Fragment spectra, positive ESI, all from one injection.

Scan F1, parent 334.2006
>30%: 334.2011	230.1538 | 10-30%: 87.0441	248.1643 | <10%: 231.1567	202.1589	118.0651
Ion formula C19H28NO4+; adduct and structure open. Confidence 0.99. RT 3.4 min.
Annotated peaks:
- 87.0441 C4H7O2+
- 118.0651 C8H8N+
- 202.1589 C14H20N+
- 230.1538 C15H20NO+
- 248.1643 C15H22NO2+
- 334.2011 C19H28NO4+ precursor

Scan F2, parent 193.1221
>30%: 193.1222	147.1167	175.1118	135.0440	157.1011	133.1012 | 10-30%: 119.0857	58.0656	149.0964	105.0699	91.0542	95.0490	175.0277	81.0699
Ion formula C12H17O2+; adduct and structure open. Confidence 1.00. RT 3.2 min.
Annotated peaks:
- 81.0699 C6H9+
- 91.0542 C7H7+
- 95.0490 C6H7O+
- 105.0699 C8H9+
- 119.0857 C9H11+
- 133.1012 C10H13+
- 135.0440 C8H7O2+
- 147.1167 C11H15+
- 149.0964 C10H13O+
- 157.1011 C12H13+
- 175.1118 C12H15O+
- 193.1222 C12H17O2+ precursor

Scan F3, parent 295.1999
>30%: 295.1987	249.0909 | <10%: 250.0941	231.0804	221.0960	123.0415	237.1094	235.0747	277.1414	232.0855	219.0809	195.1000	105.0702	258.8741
Unknown. RT 3.3 min.

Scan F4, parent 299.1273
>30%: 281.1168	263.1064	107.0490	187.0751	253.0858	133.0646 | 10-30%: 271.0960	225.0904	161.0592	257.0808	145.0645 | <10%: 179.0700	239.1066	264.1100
Tentative: Enterolactone (C18H18O4, [M+H]+), O=C1OCC(Cc2cccc(O)c2)C1Cc1cccc(O)c1, or a close isomer. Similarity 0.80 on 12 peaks. RT 3.3 min.
Annotated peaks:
- 107.0490 C7H7O+
- 133.0646 C9H9O+
- 145.0645 C10H9O+
- 161.0592 C10H9O2+
- 179.0700 C10H11O3+
- 187.0751 C12H11O2+
- 239.1066 C16H15O2+
- 263.1064 C18H15O2+
- 281.1168 C18H17O3+

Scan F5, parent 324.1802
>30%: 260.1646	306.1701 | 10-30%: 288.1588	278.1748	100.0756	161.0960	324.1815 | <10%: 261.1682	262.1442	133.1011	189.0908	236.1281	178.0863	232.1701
Ion formula C17H26NO5+; adduct and structure open. Confidence 1.00. RT 3.5 min.
Annotated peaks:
- 100.0756 C5H10NO+
- 133.1011 C10H13+
- 161.0960 C11H13O+
- 178.0863 C10H12NO2+
- 189.0908 C12H13O2+
- 232.1701 C15H22NO+
- 236.1281 C13H18NO3+
- 260.1646 C16H22NO2+
- 262.1442 C15H20NO3+
- 278.1748 C16H24NO3+
- 288.1588 C17H22NO3+
- 306.1701 C17H24NO4+
- 324.1815 C17H26NO5+ precursor

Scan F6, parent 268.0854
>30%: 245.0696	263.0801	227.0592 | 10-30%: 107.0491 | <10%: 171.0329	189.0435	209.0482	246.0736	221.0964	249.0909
Unassigned. RT 3.2 min.

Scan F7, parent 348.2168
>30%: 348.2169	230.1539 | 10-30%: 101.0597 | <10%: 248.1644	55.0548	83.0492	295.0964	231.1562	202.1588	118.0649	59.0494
Tentative composition C20H30NO4+. Confidence 0.89. RT 3.5 min.
Annotated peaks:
- 55.0548 C4H7+
- 83.0492 C5H7O+
- 101.0597 C5H9O2+
- 118.0649 C8H8N+
- 202.1588 C14H20N+
- 230.1539 C15H20NO+
- 248.1644 C15H22NO2+
- 348.2169 C20H30NO4+ precursor

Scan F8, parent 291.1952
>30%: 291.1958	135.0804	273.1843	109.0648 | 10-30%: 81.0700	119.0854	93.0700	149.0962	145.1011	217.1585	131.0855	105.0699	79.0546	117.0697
Ion formula C18H27O3+; adduct and structure open. Confidence 1.00. RT 3.5 min.
Annotated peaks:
- 79.0546 C6H7+
- 81.0700 C6H9+
- 93.0700 C7H9+
- 105.0699 C8H9+
- 109.0648 C7H9O+
- 117.0697 C9H9+
- 119.0854 C9H11+
- 131.0855 C10H11+
- 135.0804 C9H11O+
- 145.1011 C11H13+
- 149.0962 C10H13O+
- 217.1585 C15H21O+
- 273.1843 C18H25O2+
- 291.1958 C18H27O3+ precursor

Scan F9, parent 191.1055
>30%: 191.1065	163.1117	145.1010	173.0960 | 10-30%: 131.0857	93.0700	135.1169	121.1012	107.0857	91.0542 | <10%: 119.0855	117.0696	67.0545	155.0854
Ion formula C12H15O2+; adduct and structure open. Confidence 1.00. RT 3.5 min.
Annotated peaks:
- 67.0545 C5H7+
- 91.0542 C7H7+
- 93.0700 C7H9+
- 107.0857 C8H11+
- 117.0696 C9H9+
- 119.0855 C9H11+
- 121.1012 C9H13+
- 131.0857 C10H11+
- 135.1169 C10H15+
- 145.1010 C11H13+
- 155.0854 C12H11+
- 163.1117 C11H15O+
- 173.0960 C12H13O+
- 191.1065 C12H15O2+ precursor

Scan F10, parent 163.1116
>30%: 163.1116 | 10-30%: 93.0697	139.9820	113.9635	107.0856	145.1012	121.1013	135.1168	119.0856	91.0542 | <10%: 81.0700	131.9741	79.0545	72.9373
Ion formula C11H15O+; adduct and structure open. Confidence 1.00. RT 3.5 min.
Annotated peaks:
- 79.0545 C6H7+
- 81.0700 C6H9+
- 91.0542 C7H7+
- 93.0697 C7H9+
- 107.0856 C8H11+
- 119.0856 C9H11+
- 121.1013 C9H13+
- 135.1168 C10H15+
- 145.1012 C11H13+
- 163.1116 C11H15O+ precursor

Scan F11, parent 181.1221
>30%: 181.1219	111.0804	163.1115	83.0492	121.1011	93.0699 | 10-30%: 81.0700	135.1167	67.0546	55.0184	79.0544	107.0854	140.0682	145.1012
Ion formula C11H17O2+; adduct and structure open. Confidence 1.00. RT 3.5 min.
Annotated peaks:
- 55.0184 C3H3O+
- 67.0546 C5H7+
- 79.0544 C6H7+
- 81.0700 C6H9+
- 83.0492 C5H7O+
- 93.0699 C7H9+
- 107.0854 C8H11+
- 111.0804 C7H11O+
- 121.1011 C9H13+
- 135.1167 C10H15+
- 145.1012 C11H13+
- 163.1115 C11H15O+
- 181.1219 C11H17O2+ precursor

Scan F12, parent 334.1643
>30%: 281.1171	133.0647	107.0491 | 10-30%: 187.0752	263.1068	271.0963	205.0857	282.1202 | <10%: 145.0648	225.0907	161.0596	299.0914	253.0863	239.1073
C18H24NO5+; most likely C18H20O5 as [M+NH4]+. No structure assigned. Confidence 0.99. RT 3.2 min.
Annotated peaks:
- 107.0491 C7H7O+
- 133.0647 C9H9O+
- 145.0648 C10H9O+
- 161.0596 C10H9O2+
- 187.0752 C12H11O2+
- 205.0857 C12H13O3+
- 225.0907 C15H13O2+
- 239.1073 C16H15O2+
- 253.0863 C16H13O3+
- 263.1068 C18H15O2+
- 271.0963 C16H15O4+
- 281.1171 C18H17O3+

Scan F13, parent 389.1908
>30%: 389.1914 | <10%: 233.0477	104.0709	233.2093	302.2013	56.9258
Unassigned. RT 3.5 min.

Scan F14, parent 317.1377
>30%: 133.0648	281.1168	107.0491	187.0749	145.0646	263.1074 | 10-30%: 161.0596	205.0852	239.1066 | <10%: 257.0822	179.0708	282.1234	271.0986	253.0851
C18H21O5+; most likely C18H20O5 as [M+H]+. No structure assigned. Confidence 0.97. RT 3.2 min.
Annotated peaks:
- 107.0491 C7H7O+
- 133.0648 C9H9O+
- 145.0646 C10H9O+
- 161.0596 C10H9O2+
- 179.0708 C10H11O3+
- 187.0749 C12H11O2+
- 205.0852 C12H13O3+
- 239.1066 C16H15O2+
- 253.0851 C16H13O3+
- 263.1074 C18H15O2+
- 281.1168 C18H17O3+

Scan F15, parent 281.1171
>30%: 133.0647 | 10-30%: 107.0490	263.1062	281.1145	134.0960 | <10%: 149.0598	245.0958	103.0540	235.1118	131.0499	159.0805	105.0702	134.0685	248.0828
Ion formula C18H17O3+; adduct and structure open. Confidence 0.98. RT 3.5 min.
Ranked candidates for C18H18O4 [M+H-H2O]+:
- Enterolactone, O=C1OCC(Cc2cccc(O)c2)C1Cc1cccc(O)c1, p=30%
- other, p=70%
Annotated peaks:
- 103.0540 C8H7+
- 105.0702 C8H9+
- 107.0490 C7H7O+
- 131.0499 C9H7O+
- 133.0647 C9H9O+
- 149.0598 C9H9O2+
- 159.0805 C11H11O+
- 235.1118 C17H15O+
- 245.0958 C18H13O+
- 263.1062 C18H15O2+
- 281.1145 C18H17O3+ precursor

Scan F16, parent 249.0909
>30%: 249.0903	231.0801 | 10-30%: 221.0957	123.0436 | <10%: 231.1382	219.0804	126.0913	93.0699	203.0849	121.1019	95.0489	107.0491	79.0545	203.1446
Ion formula C17H13O2+; adduct and structure open. Confidence 0.99. RT 3.3 min.
Annotated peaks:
- 79.0545 C6H7+
- 95.0489 C6H7O+
- 107.0491 C7H7O+
- 123.0436 C7H7O2+
- 203.0849 C16H11+
- 219.0804 C16H11O+
- 221.0957 C16H13O+
- 231.0801 C17H11O+
- 249.0903 C17H13O2+ precursor

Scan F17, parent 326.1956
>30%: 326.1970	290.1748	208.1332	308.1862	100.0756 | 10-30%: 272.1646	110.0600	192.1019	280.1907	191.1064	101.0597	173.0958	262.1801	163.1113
Ion formula C17H28NO5+; adduct and structure open. Confidence 0.99. RT 3.4 min.
Annotated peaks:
- 100.0756 C5H10NO+
- 101.0597 C5H9O2+
- 110.0600 C6H8NO+
- 163.1113 C11H15O+
- 173.0958 C12H13O+
- 191.1064 C12H15O2+
- 192.1019 C11H14NO2+
- 208.1332 C12H18NO2+
- 262.1801 C16H24NO2+
- 272.1646 C17H22NO2+
- 280.1907 C16H26NO3+
- 290.1748 C17H24NO3+
- 308.1862 C17H26NO4+
- 326.1970 C17H28NO5+ precursor

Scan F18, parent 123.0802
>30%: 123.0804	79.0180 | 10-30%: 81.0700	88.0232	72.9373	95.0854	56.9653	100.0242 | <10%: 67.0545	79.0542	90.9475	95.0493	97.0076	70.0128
C8H11O+; most likely C8H10O as [M+H]+. No structure assigned. Confidence 0.99. RT 3.4 min.
Annotated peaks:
- 67.0545 C5H7+
- 79.0180 C5H3O+
- 79.0542 C6H7+
- 81.0700 C6H9+
- 95.0493 C6H7O+
- 95.0854 C7H11+
- 123.0804 C8H11O+ precursor

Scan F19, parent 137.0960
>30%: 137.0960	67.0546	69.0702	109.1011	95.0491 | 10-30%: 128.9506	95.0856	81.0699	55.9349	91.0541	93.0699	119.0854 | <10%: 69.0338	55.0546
Ion formula C9H13O+; adduct and structure open. Confidence 1.00. RT 3.4 min.
Annotated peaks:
- 55.0546 C4H7+
- 67.0546 C5H7+
- 69.0338 C4H5O+
- 69.0702 C5H9+
- 81.0699 C6H9+
- 91.0541 C7H7+
- 93.0699 C7H9+
- 95.0491 C6H7O+
- 95.0856 C7H11+
- 109.1011 C8H13+
- 119.0854 C9H11+
- 137.0960 C9H13O+ precursor

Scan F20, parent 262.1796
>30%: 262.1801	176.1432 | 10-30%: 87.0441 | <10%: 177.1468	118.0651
Ion formula C16H24NO2+; adduct and structure open. Confidence 0.94. RT 3.4 min.
Annotated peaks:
- 87.0441 C4H7O2+
- 176.1432 C12H18N+
- 262.1801 C16H24NO2+ precursor

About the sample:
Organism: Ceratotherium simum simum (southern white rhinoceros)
Mass spectrometer: Q Exactive
Run details: material: feces; method: C18 reverse phase, positive ESI, Q Exactive; sex: female; health: healthy; extract: methanol-water (1:1); setting: zoo; latitude and longitude as deposited: 32.88 N, 117.23 W
Dataset: SD Zoo - Rhino fecal samples 2019
Accession: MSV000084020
